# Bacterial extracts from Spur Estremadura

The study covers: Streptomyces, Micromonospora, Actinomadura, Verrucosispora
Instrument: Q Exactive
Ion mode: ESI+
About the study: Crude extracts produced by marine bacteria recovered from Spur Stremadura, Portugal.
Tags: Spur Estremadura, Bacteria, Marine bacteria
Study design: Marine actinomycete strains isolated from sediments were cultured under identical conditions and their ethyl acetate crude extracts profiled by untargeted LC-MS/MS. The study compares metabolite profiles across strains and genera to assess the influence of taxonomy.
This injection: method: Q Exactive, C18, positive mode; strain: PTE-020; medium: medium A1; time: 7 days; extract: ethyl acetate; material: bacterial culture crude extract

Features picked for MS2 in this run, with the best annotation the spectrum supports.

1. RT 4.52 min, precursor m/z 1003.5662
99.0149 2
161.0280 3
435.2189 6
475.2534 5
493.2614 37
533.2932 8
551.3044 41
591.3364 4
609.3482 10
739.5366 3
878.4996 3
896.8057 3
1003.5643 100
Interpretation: Not annotated.

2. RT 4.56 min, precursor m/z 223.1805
105.0701 50 C8H9+
122.0965 84 C8H12N+
178.1224 100 C11H16NO+
208.0364 4
Interpretation: Ion C13H23N2O+, likely [M+NH4]+ of C13H19NO; structure open. Confidence 0.71.
Possible structures for C13H19NO [M+NH4]+ (probability): N-(2-phenylethyl)pentanamide, CCCCC(=O)NCCc1ccccc1, p=0.06; 3-methyl-n-(2-phenylethyl)butanamide, CC(C)CC(=O)NCCc1ccccc1, p=0.04; other, p=0.90

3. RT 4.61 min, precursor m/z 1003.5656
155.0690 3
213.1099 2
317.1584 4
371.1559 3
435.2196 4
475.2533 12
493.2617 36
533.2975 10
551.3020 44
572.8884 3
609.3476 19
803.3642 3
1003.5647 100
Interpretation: No confident match or formula.

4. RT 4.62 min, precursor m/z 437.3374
147.0803 4
161.0959 16 C11H13O+
175.1116 12 C12H15O+
189.1272 6 C13H17O+
245.1897 4 C17H25O+
290.2475 100 C19H32NO+
392.2790 19 C23H38NO4+
Interpretation: Formula C25H44N2O4 ([M+H]+), rings plus double bonds: 5. No structure assigned.

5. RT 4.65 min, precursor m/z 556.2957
83.0497 4 C5H7O+
83.0861 2
89.0602 5 C4H9O2+
101.0601 4
111.0442 21 C6H7O2+
127.0755 3
129.0544 5 C6H9O3+
155.0701 97 C8H11O3+
173.0806 48 C8H13O4+
175.1125 3
176.1158 2
199.0966 5 C10H15O4+
217.1069 100 C10H17O5+
261.1329 30 C12H21O6+
323.1691 3
389.1806 8
393.2861 3
408.2746 3
409.2777 16 C20H41O8+
433.2061 55
477.2336 8 C22H37O11+
Interpretation: Ion C24H46NO13+, likely [M+NH4]+ of C24H42O13; structure open. Confidence 0.96.
Possible structures for C24H42O13 [M+NH4]+ (probability): O=C(CCCCC(=O)OCCOCCOC(=O)CCCCC(=O)OCCOCCO)OCCOCCO (in silico), p=0.18; other, p=0.82

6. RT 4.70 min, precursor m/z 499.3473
75.0446 65 C3H7O2+
79.0550 2
85.0656 3
87.0447 3
87.0812 3
91.0393 8 C3H7O3+
97.0651 25 C6H9O+
99.0808 29 C6H11O+
101.0967 3
113.0599 36 C6H9O2+
115.0755 85 C6H11O2+
117.0912 52 C6H13O2+
131.0707 4 C6H11O3+
133.0859 100 C6H13O3+
173.1171 54 C9H17O3+
175.1328 10 C9H19O3+
191.1276 44 C9H19O4+
231.1591 5 C12H23O4+
249.1695 16 C12H25O5+
307.2112 8 C15H31O6+
352.2762 3
499.3534 5 C24H51O10+ precursor
Interpretation: Ion C24H51O10+, likely [M+H]+ of C24H50O10; structure open. Confidence 0.91.

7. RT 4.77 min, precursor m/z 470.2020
83.0496 24 C5H7O+
89.0601 25 C4H9O2+
101.0599 7 C5H9O2+
111.0443 100 C6H7O2+
133.0861 9 C6H13O3+
149.0233 43 C8H5O3+
177.1118 3
193.0493 28 C10H9O4+
215.1267 3
237.0745 5 C12H13O5+
251.1482 2
252.1529 2
281.1008 15 C14H17O6+
305.1439 3
305.1725 4
305.2004 3
325.1266 4
435.1649 14 C22H27O9+
Interpretation: Ion C22H32NO10+, likely [M+NH4]+ of C22H28O10; structure open. Confidence 0.93.
Possible structures for C22H28O10 [M+NH4]+ (probability): O=C1CCCCC(=O)OCCOCCOC(=O)c2ccccc2C(=O)OCCOCCO1, p=0.30; O=C1CCCCC(=O)OCCOCCOC(=O)c2cccc(c2)C(=O)OCCOCCO1, p=0.09; other, p=0.61

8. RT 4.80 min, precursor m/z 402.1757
87.0446 100 C4H7O2+
89.0602 16 C4H9O2+
131.0703 19 C6H11O3+
149.0233 58 C8H5O3+
175.1122 3
237.0759 6 C12H13O5+
279.0859 5
357.2583 32
Interpretation: Ion C18H28NO9+, likely [M+NH4]+ of C18H24O9; structure open. Class: Benzene and substituted derivatives. Confidence 0.99.
Possible structures for C18H24O9 [M+NH4]+ (probability): CC(=O)OCCOCCOC(=O)c1ccccc1C(=O)OCCOCCO (in silico), p=0.20; other, p=0.80

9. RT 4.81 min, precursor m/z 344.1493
98.9846 6
117.0337 2 C8H5O+
125.0960 5
145.0283 27 C9H5O2+
151.0751 4 C9H11O2+
151.1115 3
174.9918 2
177.0545 100 C10H9O3+
263.2008 2
281.2112 2
315.2015 3
344.1471 2 C19H22NO5+ precursor
Interpretation: Formula C19H21NO5, ion [M+H]+. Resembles n-feruloyl-3-methoxytyramine (COc1cc(C=CC(O)=NCCc2ccc(O)c(OC)c2)ccc1O) but not peak for peak; possibly an isomer.

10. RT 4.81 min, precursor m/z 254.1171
81.0339 5 C5H5O+
86.0966 4
87.0446 3
90.9772 29
95.0495 37 C6H7O+
105.0699 3
130.0647 5 C9H8N+
144.0807 17 C10H10N+
160.0753 5 C10H10NO+
167.0724 3
168.1367 3
172.0757 4
180.0798 9 C13H10N+
183.0921 2
183.9121 4
185.1635 3
192.0804 2
193.0888 10 C14H11N+•
194.0961 6 C14H12N+
202.1763 2
208.1106 25
209.0831 5
212.9379 9
213.1605 15
213.9219 16
218.0958 8 C16H12N+
219.1017 2
220.0746 6 C15H10NO+
221.0827 10 C15H11NO+•
225.9141 4
230.9474 4
231.0559 2
231.9332 3
236.1066 89 C16H14NO+
245.2231 2
254.1169 100 C16H16NO2+ precursor
Interpretation: The ion is C16H16NO2+. Confidence 0.98.

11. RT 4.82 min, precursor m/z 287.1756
81.0706 3
95.0858 3
105.0701 3
133.0762 5 C8H9N2+
135.1166 3
147.0916 9 C9H11N2+
151.0863 7 C8H11N2O+
158.0601 3
159.0637 2
160.1121 7 C11H14N+
161.1077 4
161.1322 5 C12H17+
179.1433 4
197.1073 12 C13H13N2+
203.1424 4 C14H19O+
207.1382 3
211.1231 4
212.0981 2
212.1307 72 C14H16N2+•
213.1388 7 C14H17N2+
219.1743 90 C15H23O+
223.0054 6
226.1458 10
239.1540 4
240.1253 11 C15H16N2O+•
241.1338 17 C15H17N2O+
241.1697 100 C16H21N2+
242.1751 14
243.1590 20
245.1287 3
245.1664 3
246.1316 9
252.1204 6
269.1335 3
269.1639 29 C17H21N2O+
287.1760 30 C17H23N2O2+ precursor
Interpretation: Ion C17H23N2O2+, likely [M+H]+ of C17H22N2O2; structure open. Confidence 0.72.

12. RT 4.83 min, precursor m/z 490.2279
84.0812 3
87.0445 100 C4H7O2+
89.0601 23 C4H9O2+
131.0703 16 C6H11O3+
133.0859 6 C6H13O3+
149.0232 37 C8H5O3+
177.1121 4 C8H17O4+
193.0489 4
219.1224 9 C10H19O5+
237.0761 3
279.0858 4
281.1014 3
323.1132 2
325.1274 6 C16H21O7+
327.2275 3
343.2426 7
Interpretation: Ion C22H36NO11+, likely [M+NH4]+ of C22H32O11; structure open. Class: Benzene and substituted derivatives. Confidence 0.97.

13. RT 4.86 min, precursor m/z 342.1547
89.0602 100 C4H9O2+
133.0859 37 C6H13O3+
149.0232 5 C8H5O3+
159.0917 4
160.0758 4 C10H10NO+
177.1124 28 C8H17O4+
193.0495 10 C10H9O4+
201.1019 2
219.1128 8
325.1278 40 C16H21O7+
Interpretation: Ion C16H24NO7+, likely [M+NH4]+ of C16H20O7; structure open. Confidence 0.96.
Possible structures for C16H20O7 [M+NH4]+ (probability): O=C1OCCOCCOCCOCCOC(=O)c2cccc1c2, p=0.25; O=C1OCCOCCOCCOCCOC(=O)c2ccccc21, p=0.24; other, p=0.51

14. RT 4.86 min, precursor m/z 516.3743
75.0447 57 C3H7O2+
84.0813 9
85.0652 3
87.0446 2
89.0600 4
91.0394 6 C3H7O3+
97.0652 19 C6H9O+
99.0808 26 C6H11O+
101.0964 4
102.0917 4
113.0599 34 C6H9O2+
115.0755 72 C6H11O2+
117.0912 47 C6H13O2+
131.0702 4 C6H11O3+
133.0859 100 C6H13O3+
161.1283 4
173.1172 63 C9H17O3+
175.1327 11 C9H19O3+
191.1276 57 C9H19O4+
231.1590 6 C12H23O4+
233.1749 3
249.1694 29 C12H25O5+
307.2113 18
315.2278 2
365.2529 7
435.3210 2
441.3062 5 C21H45O9+
499.3472 34 C24H51O10+
Interpretation: Ion C24H54NO10+, likely [M+NH4]+ of C24H50O10; structure open. Confidence 0.96.

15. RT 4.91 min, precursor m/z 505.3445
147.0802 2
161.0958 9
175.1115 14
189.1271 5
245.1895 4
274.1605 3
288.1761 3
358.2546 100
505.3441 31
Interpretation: Not annotated.

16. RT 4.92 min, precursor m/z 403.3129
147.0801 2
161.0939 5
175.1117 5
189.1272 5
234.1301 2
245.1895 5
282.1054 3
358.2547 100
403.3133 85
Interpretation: No confident match or formula.

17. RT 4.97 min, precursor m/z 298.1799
91.0547 100 C7H7+
105.0702 5 C8H9+
107.0495 24 C7H7O+
109.0286 2
119.0493 22 C8H7O+
119.0857 2
129.0702 4
133.0648 3
143.0855 3
147.0803 2
203.1430 24 C14H19O+
242.0499 3
298.1796 50 C19H24NO2+ precursor
Interpretation: The ion is C19H24NO2+. Confidence 0.98.

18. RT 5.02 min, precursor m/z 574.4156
75.0446 53 C3H7O2+
85.0653 3
91.0394 6 C3H7O3+
97.0652 21 C6H9O+
99.0808 28 C6H11O+
101.0964 4 C6H13O+
113.0599 35 C6H9O2+
115.0756 92 C6H11O2+
117.0912 57 C6H13O2+
131.0704 4
133.0859 100 C6H13O3+
173.1171 69 C9H17O3+
175.1327 18 C9H19O3+
191.1276 60 C9H19O4+
231.1590 9 C12H23O4+
233.1740 2
249.1694 32 C12H25O5+
307.2111 19 C15H31O6+
365.2523 9
423.2954 5
557.3892 21 C27H57O11+
Interpretation: Ion C27H60NO11+, likely [M+NH4]+ of C27H56O11; structure open. Confidence 0.93.
